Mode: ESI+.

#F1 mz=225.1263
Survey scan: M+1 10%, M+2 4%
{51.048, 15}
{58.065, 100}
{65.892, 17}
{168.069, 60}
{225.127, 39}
Composition C8H21N2O3S+; not identified further. Observed at 795 s. Collision energy 50.
Annotated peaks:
- 58.065 C3H8N+ (C5H13NO3S lost)
- 168.069 C5H14NO3S+ (C3H7N lost)
- 225.127 C8H21N2O3S+ (precursor)

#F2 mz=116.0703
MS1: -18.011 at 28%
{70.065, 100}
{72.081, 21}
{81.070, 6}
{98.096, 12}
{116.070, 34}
Composition C5H10NO2+; not identified further. Class: Carboxylic acids and derivatives. May be an in-source fragment. Observed at 795 s. Collision energy 50.
Annotated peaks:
- 70.065 C4H8N+ (CH2O2 lost)
- 72.081 C4H10N+ (CO2 lost)
- 116.070 C5H10NO2+ (precursor)

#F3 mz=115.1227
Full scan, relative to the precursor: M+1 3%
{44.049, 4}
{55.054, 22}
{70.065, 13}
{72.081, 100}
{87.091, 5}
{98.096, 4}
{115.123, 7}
C6H15N2+; most likely C6H14N2 as [M+H]+. No structure assigned. Observed at 795 s. Collision energy 50.
Annotated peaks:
- 44.049 C2H6N+ (C4H9N lost)
- 55.054 C4H7+ (C2H8N2 lost)
- 70.065 C4H8N+ (C2H7N lost)
- 72.081 C4H10N+ (C2H5N lost)
- 87.091 C4H11N2+ (C2H4 lost)
- 98.096 C6H12N+ (NH3 lost)
- 115.123 C6H15N2+ (precursor)
Possible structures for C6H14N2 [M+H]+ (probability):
- 2,4,5-trimethylimidazolidine, CC1NC(C)C(C)N1, p=0.05
- 2-methyl-1,3-diazepane, CC1NCCCCN1, p=0.04
- N'-ethenylbutane-1,4-diamine, C=CNCCCCN, p=0.04
- 2-(aziridin-1-yl)-2-methylpropan-1-amine, CC(C)(CN)N1CC1, p=0.03
- none of these, p=0.84

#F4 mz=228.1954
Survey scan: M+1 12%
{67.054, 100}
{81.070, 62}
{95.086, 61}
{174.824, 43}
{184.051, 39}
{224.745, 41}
Composition C13H26NO2+; not identified further. Observed at 796 s. Collision energy 50.
Annotated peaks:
- 67.054 C5H7+ (C8H19NO2 lost)
- 81.070 C6H9+ (C7H17NO2 lost)
- 95.086 C7H11+ (C6H15NO2 lost)

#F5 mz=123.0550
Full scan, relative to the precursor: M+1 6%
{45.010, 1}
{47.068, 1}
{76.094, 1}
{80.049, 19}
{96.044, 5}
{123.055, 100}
C6H7N2O+; most likely C6H6N2O as [M+H]+. No structure assigned. Observed at 796 s. Collision energy 50.
Annotated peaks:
- 80.049 C5H6N+ (HNCO lost)
- 96.044 C5H6NO+ (HCN lost)
- 123.055 C6H7N2O+ (precursor)
Possible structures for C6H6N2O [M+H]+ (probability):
- Nicotinamide, NC(=O)c1cccnc1, p=0.49
- Isonicotinamide, NC(=O)c1ccncc1, p=0.34
- none of these, p=0.17

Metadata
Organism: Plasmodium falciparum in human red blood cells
Instrument: Thermo Orbitrap Exploris 240
Treatment: vehicle (DMSO)
Strain: PfD7-GFP
Time: 8 h
Material: red blood cells
Health: infected
Run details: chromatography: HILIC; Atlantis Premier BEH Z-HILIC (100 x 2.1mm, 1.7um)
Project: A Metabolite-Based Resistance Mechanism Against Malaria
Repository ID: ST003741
